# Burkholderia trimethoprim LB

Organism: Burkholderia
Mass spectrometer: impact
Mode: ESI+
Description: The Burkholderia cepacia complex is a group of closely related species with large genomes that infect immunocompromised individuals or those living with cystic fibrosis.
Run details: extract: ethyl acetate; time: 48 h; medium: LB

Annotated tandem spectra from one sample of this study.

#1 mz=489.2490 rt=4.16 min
245.1282	100	C14H17N2O2+
246.1314	15
120.0806	12	C8H10N+
70.0650	6	C4H8N+
217.1333	4
154.0735	3
Result: Ion formula C28H33N4O4+; adduct and structure open. Class: Carboxylic acids and derivatives. (p = 1.00)

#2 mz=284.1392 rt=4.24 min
130.0651	100	C9H8N+ (C7H10N2O2 lost)
284.1394	30	C16H18N3O2+ (precursor)
131.0680	11
211.0866	8	C13H11N2O+ (C3H7NO lost)
167.0598	6	C11H7N2+ (C5H11NO2 lost)
170.0611	5	C11H8NO+ (C5H10N2O lost)
132.0815	4	C9H10N+ (C7H8N2O2 lost)
Result: [M+H]+ of C16H17N3O2: cyclo(L-Trp-L-Pro), O=C1NC(Cc2c[nH]c3ccccc23)C(=O)N2CCCC12, or an isomer much like it. Class: Carboxylic acids and derivatives. (p = 0.98).
Ranked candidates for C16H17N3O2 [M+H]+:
- cyclo(L-Trp-L-Pro), O=C1NC(Cc2c[nH]c3ccccc23)C(=O)N2CCCC12, p=0.98
- other, p=0.02

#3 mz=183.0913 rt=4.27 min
183.0912	100	C12H11N2+ (precursor)
115.0540	20	C9H7+ (C3H4N2 lost)
168.0677	5	C11H8N2+•
142.0648	5	C10H8N+ (C2H3N lost)
160.0515	2
116.0570	2
169.0577	2
151.0460	1
167.0611	1	C11H7N2+ (CH4 lost)
156.0806	1	C11H10N+ (HCN lost)
91.0539	1	C7H7+ (C5H4N2 lost)
129.0698	1	C10H9+ (C2H2N2 lost)
142.0410	1
140.0495	1
Result: [M+H]+ of C12H10N2: Harman, Cc1nccc2c1[nH]c1ccccc12. Class: Harmala alkaloids. (p = 0.92).
Ranked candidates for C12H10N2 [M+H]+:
- Harman, Cc1nccc2c1[nH]c1ccccc12, p=0.92
- other, p=0.08

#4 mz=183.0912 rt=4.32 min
183.0911	100	C12H11N2+ (precursor)
115.0538	21	C9H7+ (C3H4N2 lost)
168.0677	6	C11H8N2+•
142.0646	6	C10H8N+ (C2H3N lost)
116.0568	2
167.0607	1	C11H7N2+ (CH4 lost)
156.0801	1	C11H10N+ (HCN lost)
129.0694	1	C10H9+ (C2H2N2 lost)
169.0712	1
143.0683	1
140.0490	1	C10H6N+ (C2H5N lost)
181.0758	1
141.0563	1
Result: Putatively Harman (C12H10N2, [M+H]+): Cc1nccc2c1[nH]c1ccccc12. Class: Alkaloids and derivatives / Harmala alkaloids.

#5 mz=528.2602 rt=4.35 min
284.1393	100	C16H18N3O2+
130.0649	76	C9H8N+
245.1276	24	C14H17N2O2+
285.1418	16
131.0683	8
170.0598	6	C11H8NO+
132.0804	5	C9H10N+
267.1102	4	C11H15N4O4+
Result: Ion formula C30H34N5O4+; adduct and structure open. Class: Carboxylic acids and derivatives. (p = 0.96)

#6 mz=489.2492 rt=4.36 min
245.1282	100	C14H17N2O2+
246.1314	17
120.0806	14	C8H10N+
70.0649	8	C4H8N+
217.1332	5	C13H17N2O+
154.0734	4
98.0600	1
121.0839	1
247.1342	1
Result: Ion formula C28H33N4O4+; adduct and structure open. Class: Carboxylic acids and derivatives. (p = 1.00)

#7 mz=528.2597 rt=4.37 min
284.1392	100	C16H18N3O2+
130.0650	73	C9H8N+
245.1279	24	C14H17N2O2+
285.1422	20
131.0682	9
283.1055	6
170.0598	6	C11H8NO+
267.1104	5
132.0795	4	C9H10N+
246.1310	4
283.0766	3
120.0804	3
301.0846	3
Result: Ion formula C30H34N5O4+; adduct and structure open. Class: Carboxylic acids and derivatives. (p = 0.96)

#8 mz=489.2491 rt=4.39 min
245.1282	100	C14H17N2O2+
246.1313	15
120.0805	11	C8H10N+
70.0650	6	C4H8N+
217.1334	4
154.0735	4
Result: Ion formula C28H33N4O4+; adduct and structure open. Class: Carboxylic acids and derivatives. (p = 1.00)

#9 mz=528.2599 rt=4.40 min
284.1392	100	C16H18N3O2+
130.0650	81	C9H8N+
245.1283	21	C14H17N2O2+
285.1415	20
131.0680	9
132.0814	6	C9H10N+
170.0593	6	C11H8NO+
283.1053	4
267.1121	4
246.1321	3
120.0813	3
70.0654	3
Result: Ion formula C30H34N5O4+; adduct and structure open. Class: Carboxylic acids and derivatives. (p = 0.96)

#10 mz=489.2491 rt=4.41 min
245.1282	100	C14H17N2O2+
246.1312	16
120.0805	10	C8H10N+
70.0649	6	C4H8N+
217.1333	4	C13H17N2O+
154.0735	4
247.1339	1
Result: Ion formula C28H33N4O4+; adduct and structure open. Class: Carboxylic acids and derivatives. (p = 1.00)

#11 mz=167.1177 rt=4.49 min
167.1175	100	C9H15N2O+ (precursor)
125.0705	60	C6H9N2O+ (C3H6 lost)
124.0633	19	C6H8N2O+•
97.0757	19	C5H9N2+ (C4H6O lost)
96.0683	8
95.0601	7	C5H7N2+ (C4H8O lost)
126.0733	5
111.0550	3	C5H7N2O+ (C4H8 lost)
Result: Ion C9H15N2O+, likely [M+H]+ of C9H14N2O; structure open. Class: Diazines. (p = 1.00).
Ranked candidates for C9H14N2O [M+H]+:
- 3-Isobutyl-2-methoxypyrazine, COc1nccnc1CC(C)C, p=0.42
- 5-methyl-3-(2-methylpropyl)-1H-pyrazin-2-one, Cc1c[nH]c(=O)c(CC(C)C)n1, p=0.08
- 1-methyl-3-(2-methylpropyl)pyrazin-2-one, CC(C)Cc1nccn(C)c1=O, p=0.05
- Cc1cnc(CC(C)C)c(=O)[nH]1 (in silico), p=0.03
- Cc1ncc(CC(C)C)nc1O (in silico), p=0.03
- other, p=0.39

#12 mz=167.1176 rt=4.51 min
167.1173	100	C9H15N2O+ (precursor)
125.0707	50	C6H9N2O+ (C3H6 lost)
124.0626	19	C6H8N2O+•
97.0759	17	C5H9N2+ (C4H6O lost)
95.0604	6	C5H7N2+ (C4H8O lost)
96.0683	6
126.0735	3
111.0541	3	C5H7N2O+ (C4H8 lost)
83.0597	2	C4H7N2+ (C5H8O lost)
Result: Ion C9H15N2O+, likely [M+H]+ of C9H14N2O; structure open. Class: Diazines. (p = 1.00).
Ranked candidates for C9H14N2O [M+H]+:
- 3-Isobutyl-2-methoxypyrazine, COc1nccnc1CC(C)C, p=0.42
- 5-methyl-3-(2-methylpropyl)-1H-pyrazin-2-one, Cc1c[nH]c(=O)c(CC(C)C)n1, p=0.08
- 1-methyl-3-(2-methylpropyl)pyrazin-2-one, CC(C)Cc1nccn(C)c1=O, p=0.05
- Cc1cnc(CC(C)C)c(=O)[nH]1 (in silico), p=0.03
- Cc1ncc(CC(C)C)nc1O (in silico), p=0.03
- other, p=0.39

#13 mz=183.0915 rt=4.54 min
183.0914	100	C12H11N2+ (precursor)
115.0544	21	C9H7+ (C3H4N2 lost)
160.0517	12
169.0573	10
91.0537	8	C7H7+ (C5H4N2 lost)
168.0671	8	C11H8N2+•
151.0457	6
142.0648	6	C10H8N+ (C2H3N lost)
142.0413	5
181.1342	3
138.0565	2
Result: [M+H]+ of C12H10N2: Harman, Cc1nccc2c1[nH]c1ccccc12. Class: Harmala alkaloids. (p = 0.91).
Ranked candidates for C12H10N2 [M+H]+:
- Harman, Cc1nccc2c1[nH]c1ccccc12, p=0.91
- other, p=0.09

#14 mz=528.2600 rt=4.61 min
284.1389	100	C16H18N3O2+
130.0648	85	C9H8N+
245.1278	22	C14H17N2O2+
285.1424	16
131.0681	8
170.0601	6	C11H8NO+
132.0810	5	C9H10N+
246.1306	4
Result: Ion formula C30H34N5O4+; adduct and structure open. Class: Carboxylic acids and derivatives. (p = 0.96)

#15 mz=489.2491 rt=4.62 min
245.1285	100	C14H17N2O2+
246.1315	17
120.0806	13	C8H10N+
70.0650	7	C4H8N+
217.1334	4
154.0735	3
247.1344	1
98.0600	1
121.0839	1
Result: Ion formula C28H33N4O4+; adduct and structure open. Class: Carboxylic acids and derivatives. (p = 1.00)

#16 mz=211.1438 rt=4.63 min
211.1441	100	C11H19N2O2+ (precursor)
86.0965	28	C5H12N+ (C6H7NO2 lost)
70.0648	15	C4H8N+ (C7H11NO2 lost)
140.1440	12
98.0602	11	C5H8NO+ (C6H11NO lost)
209.1291	11
154.0734	11	C7H10N2O2+•
72.0809	11
183.1490	11	C10H19N2O+ (CO lost)
185.1655	9
138.1279	8	C9H16N+ (C2H3NO2 lost)
114.0904	7	C6H12NO+ (C5H7NO lost)
163.1245	6
168.1382	6
Result: Level 3: C11H18N2O2 | [M+H]+ | Cyclo(proline-leucine) or isomer | CC(C)CC1NC(=O)C2CCCN2C1=O. Class: Organic acids and derivatives > Carboxylic acids and derivatives.

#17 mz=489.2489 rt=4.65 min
245.1286	100	C14H17N2O2+
246.1313	21
120.0805	14	C8H10N+
70.0649	8	C4H8N+
217.1331	4	C13H17N2O+
154.0733	4
98.0597	1
247.1341	1
121.0839	1
245.2460	1
Result: Ion formula C28H33N4O4+; adduct and structure open. Class: Carboxylic acids and derivatives. (p = 1.00)

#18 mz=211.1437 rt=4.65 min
211.1436	100	C11H19N2O2+ (precursor)
86.0963	29	C5H12N+ (C6H7NO2 lost)
70.0651	21	C4H8N+ (C7H11NO2 lost)
98.0602	12	C5H8NO+ (C6H11NO lost)
72.0810	12
140.1435	11
154.0724	11	C7H10N2O2+•
185.1651	10
183.1495	9	C10H19N2O+ (CO lost)
183.0557	7
114.0909	6	C6H12NO+ (C5H7NO lost)
138.1274	6	C9H16N+ (C2H3NO2 lost)
194.0728	5
163.1232	5
Result: [M+H]+ of C11H18N2O2. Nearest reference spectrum Cyclo(proline-leucine), CC(C)CC1NC(=O)C2CCCN2C1=O; the fit is partial, so an isomer is as likely. Compound class: Organic acids and derivatives > Carboxylic acids and derivatives.

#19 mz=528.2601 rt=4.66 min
284.1396	100	C16H18N3O2+
130.0652	76	C9H8N+
245.1289	20	C14H17N2O2+
285.1427	17
131.0680	7
132.0809	5	C9H10N+
170.0598	5	C11H8NO+
283.1057	3
246.1317	3
70.0646	2
Result: Ion formula C30H34N5O4+; adduct and structure open. Class: Carboxylic acids and derivatives. (p = 0.96)

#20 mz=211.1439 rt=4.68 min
211.1438	100	C11H19N2O2+ (precursor)
86.0963	26	C5H12N+ (C6H7NO2 lost)
70.0649	19	C4H8N+ (C7H11NO2 lost)
98.0599	14	C5H8NO+ (C6H11NO lost)
140.1431	12
72.0804	11
185.1639	10
154.0723	9
183.1485	7	C10H19N2O+ (CO lost)
209.1286	7
183.0550	6
138.1276	5	C9H16N+ (C2H3NO2 lost)
163.1219	5
114.0911	4	C6H12NO+ (C5H7NO lost)
Result: Formula C11H18N2O2, ion [M+H]+. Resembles Cyclo(proline-leucine) (N12CCCC1C(=O)NC(CC(C)C)C2=O) but not peak for peak; possibly an isomer. (Organic acids and derivatives / Carboxylic acids and derivatives)

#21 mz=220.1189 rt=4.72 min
152.0566	100	C5H6N5O+ (C5H8 lost)
164.0565	70	C6H6N5O+ (C4H8 lost)
220.1193	53	C10H14N5O+ (precursor)
125.0457	9	C4H5N4O+ (C6H9N lost)
153.0583	9
136.0621	5	C5H6N5+ (C5H8O lost)
Result: Ion C10H14N5O+, likely [M+H]+ of C10H13N5O; structure open. (p = 0.99).
Ranked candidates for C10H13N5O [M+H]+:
- 8-oxo-isopentenyladenine, CC(C)=CCNc1ncnc2[nH]c(=O)[nH]c12, p=0.42
- 6-(3-methylbut-2-enylimino)-3,5-dihydropurin-2-one, CC(C)=CCN=C1NC(=O)NC2=NC=NC21, p=0.18
- other, p=0.40

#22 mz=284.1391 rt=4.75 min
130.0650	100	C9H8N+ indolylmethyl (quinolinium)
284.1393	30	C16H18N3O2+ (precursor)
131.0685	11
132.0803	5	C9H10N+ (C7H8N2O2 lost)
170.0603	5	C11H8NO+ (C5H10N2O lost)
125.0703	4	C6H9N2O+ (C10H9NO lost)
159.0917	3	C10H11N2+ tryptophan immonium
267.1128	3
153.0655	2	C7H9N2O2+ (C9H9N lost)
167.0608	1
223.0878	1
Result: C16H17N3O2, seen as [M+H]+. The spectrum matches cyclo(L-Trp-L-Pro), c1cccc2[nH]cc(CC3NC(=O)C4CCCN4C3=O)c12 (MSI level 2). (Organic acids and derivatives > Carboxylic acids and derivatives)

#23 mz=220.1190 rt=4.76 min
152.0564	100	C5H6N5O+ (C5H8 lost)
164.0567	67	C6H6N5O+ (C4H8 lost)
220.1188	38	C10H14N5O+ (precursor)
125.0453	8	C4H5N4O+ (C6H9N lost)
153.0571	6
165.0598	4
135.0298	4
69.0695	4
Result: Ion C10H14N5O+, likely [M+H]+ of C10H13N5O; structure open. (p = 0.99).
Ranked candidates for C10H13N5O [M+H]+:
- 8-oxo-isopentenyladenine, CC(C)=CCNc1ncnc2[nH]c(=O)[nH]c12, p=0.42
- 6-(3-methylbut-2-enylimino)-3,5-dihydropurin-2-one, CC(C)=CCN=C1NC(=O)NC2=NC=NC21, p=0.18
- other, p=0.40

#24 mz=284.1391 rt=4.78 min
130.0650	100	C9H8N+ indolylmethyl (quinolinium)
284.1392	28	C16H18N3O2+ (precursor)
131.0685	11
170.0603	5	C11H8NO+ (C5H10N2O lost)
132.0800	5	C9H10N+ (C7H8N2O2 lost)
159.0919	3	C10H11N2+ tryptophan immonium
267.1140	2
125.0705	2	C6H9N2O+ (C10H9NO lost)
223.0853	2
153.0659	1	C7H9N2O2+ (C9H9N lost)
Result: Neutral formula C16H17N3O2 ([M+H]+); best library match cyclo(L-Trp-L-Pro), SMILES O=C1NC(Cc2c[nH]c3ccccc23)C(=O)N2CCCC12. (Carboxylic acids and derivatives)

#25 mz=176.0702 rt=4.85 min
130.0649	100	C9H8N+ (CH2O2 lost)
148.0755	16	C9H10NO+ (CO lost)
176.0700	13	C10H10NO2+ (precursor)
131.0682	12
103.0542	9	C8H7+ (C2H3NO2 lost)
174.0370	4
149.0773	3
117.0576	2
Result: Ion formula C10H10NO2+; adduct and structure open. Class: Indoles and derivatives. (p = 1.00)

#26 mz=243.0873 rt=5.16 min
243.0876	100	C12H11N4O2+ (precursor)
198.0659	41	C11H8N3O+ (CH3NO lost)
172.0867	39	C10H10N3+ (C2HNO2 lost)
120.0804	17
216.0762	13	C11H10N3O2+ (HCN lost)
154.0734	13
170.0707	12	C10H8N3+ (C2H3NO2 lost)
145.0753	10	C9H9N2+ (C3H2N2O2 lost)
70.0647	8
199.0698	7
98.0600	5
173.0892	5
130.0643	5	C9H8N+ (C3H3N3O2 lost)
103.0542	5	C8H7+ (C4H4N4O2 lost)
Result: Tentative: lumichrome (C12H10N4O2, [M+H]+), Cc1cc2nc3[nH]c(=O)[nH]c(=O)c3nc2cc1C, or a close isomer. Class: Pteridines and derivatives.

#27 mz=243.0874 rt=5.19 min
243.0874	100	C12H11N4O2+ (precursor)
172.0867	46	C10H10N3+ (C2HNO2 lost)
198.0660	42	C11H8N3O+ (CH3NO lost)
120.0806	16
216.0766	14	C11H10N3O2+ (HCN lost)
154.0733	12
170.0708	10	C10H8N3+ (C2H3NO2 lost)
145.0756	7	C9H9N2+ (C3H2N2O2 lost)
70.0651	7
199.0688	6
130.0649	6	C9H8N+ (C3H3N3O2 lost)
173.0895	5
98.0596	5
103.0538	4	C8H7+ (C4H4N4O2 lost)
Result: C12H10N4O2, [M+H]+: lumichrome or an isomer (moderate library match). Cc1cc2nc3[nH]c(=O)[nH]c(=O)c3nc2cc1C. (Organoheterocyclic compounds / Pteridines and derivatives)

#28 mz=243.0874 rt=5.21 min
243.0875	100	C12H11N4O2+ (precursor)
198.0659	46	C11H8N3O+ (CH3NO lost)
172.0865	39	C10H10N3+ (C2HNO2 lost)
120.0805	15
170.0710	12	C10H8N3+ (C2H3NO2 lost)
216.0767	11	C11H10N3O2+ (HCN lost)
154.0732	9
145.0759	7	C9H9N2+ (C3H2N2O2 lost)
70.0649	6
199.0686	6
130.0648	5	C9H8N+ (C3H3N3O2 lost)
200.0811	4	C11H10N3O+ (HNCO lost)
98.0603	4
173.0905	4
Result: C12H10N4O2, [M+H]+: lumichrome or an isomer (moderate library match). Cc1cc2nc3[nH]c(=O)[nH]c(=O)c3nc2cc1C. Class: Organoheterocyclic compounds > Pteridines and derivatives.

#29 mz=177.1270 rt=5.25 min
177.1272	100	C12H17O+ (precursor)
131.0853	36	C10H11+ (C2H6O lost)
91.0541	24	C7H7+ (C5H10O lost)
130.0650	18
159.1163	12	C12H15+ (H2O lost)
119.0853	10	C9H11+ (C3H6O lost)
147.0798	8	C10H11O+ (C2H6 lost)
116.0617	7	C9H8+•
117.0696	6	C9H9+ (C3H8O lost)
115.0541	5	C9H7+ (C3H10O lost)
129.0694	4	C10H9+ (C2H8O lost)
175.0866	4
162.1040	4	C11H14O+•
132.0888	4
Result: Ion C12H17O+, likely [M+H]+ of C12H16O; structure open. (p = 0.95)

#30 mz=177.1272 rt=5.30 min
177.1271	100	C12H17O+ (precursor)
131.0856	37	C10H11+ (C2H6O lost)
91.0541	29	C7H7+ (C5H10O lost)
119.0856	14	C9H11+ (C3H6O lost)
130.0653	12
159.1162	11	C12H15+ (H2O lost)
175.0862	7
117.0688	6	C9H9+ (C3H8O lost)
116.0620	6	C9H8+•
161.0957	5	C11H13O+ (CH4 lost)
149.0961	5	C10H13O+ (C2H4 lost)
132.0886	5
115.0545	5	C9H7+ (C3H10O lost)
121.0646	5	C8H9O+ (C4H8 lost)
Result: Ion C12H17O+, likely [M+H]+ of C12H16O; structure open. (p = 0.95)

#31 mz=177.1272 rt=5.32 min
177.1274	100	C12H17O+ (precursor)
91.0540	37	C7H7+ (C5H10O lost)
131.0854	36	C10H11+ (C2H6O lost)
175.0869	25
130.0653	22
119.0856	20	C9H11+ (C3H6O lost)
159.1171	13	C12H15+ (H2O lost)
147.0833	10
161.0960	9	C11H13O+ (CH4 lost)
121.0643	8	C8H9O+ (C4H8 lost)
117.0691	7	C9H9+ (C3H8O lost)
105.0698	6	C8H9+ (C4H8O lost)
116.0612	6	C9H8+•
129.0698	6	C10H9+ (C2H8O lost)
Result: Ion C12H17O+, likely [M+H]+ of C12H16O; structure open. (p = 0.95)

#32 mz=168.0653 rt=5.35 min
168.0652	100	C8H10NO3+ (precursor)
126.0551	24	C6H8NO2+ (C2H2O lost)
150.0547	21	C8H8NO2+ (H2O lost)
122.0602	14	C7H8NO+ (CH2O2 lost)
125.0716	5
94.0647	4	C6H8N+ (C2H2O3 lost)
107.0851	4
121.1008	4
Result: Ion C8H10NO3+, likely [M+H]+ of C8H9NO3; structure open. (p = 0.98)

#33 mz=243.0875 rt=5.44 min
243.0874	100	C12H11N4O2+ (precursor)
172.0864	41	C10H10N3+ (C2HNO2 lost)
198.0660	41	C11H8N3O+ (CH3NO lost)
120.0805	22
216.0767	12	C11H10N3O2+ (HCN lost)
154.0738	12
170.0715	11	C10H8N3+ (C2H3NO2 lost)
145.0759	10	C9H9N2+ (C3H2N2O2 lost)
70.0653	9
130.0647	5	C9H8N+ (C3H3N3O2 lost)
199.0685	5
98.0598	4
103.0539	4	C8H7+ (C4H4N4O2 lost)
173.0905	4
Result: Tentative: lumichrome (C12H10N4O2, [M+H]+), Cc1cc2nc3[nH]c(=O)[nH]c(=O)c3nc2cc1C, or a close isomer. Compound class: Pteridines and derivatives.
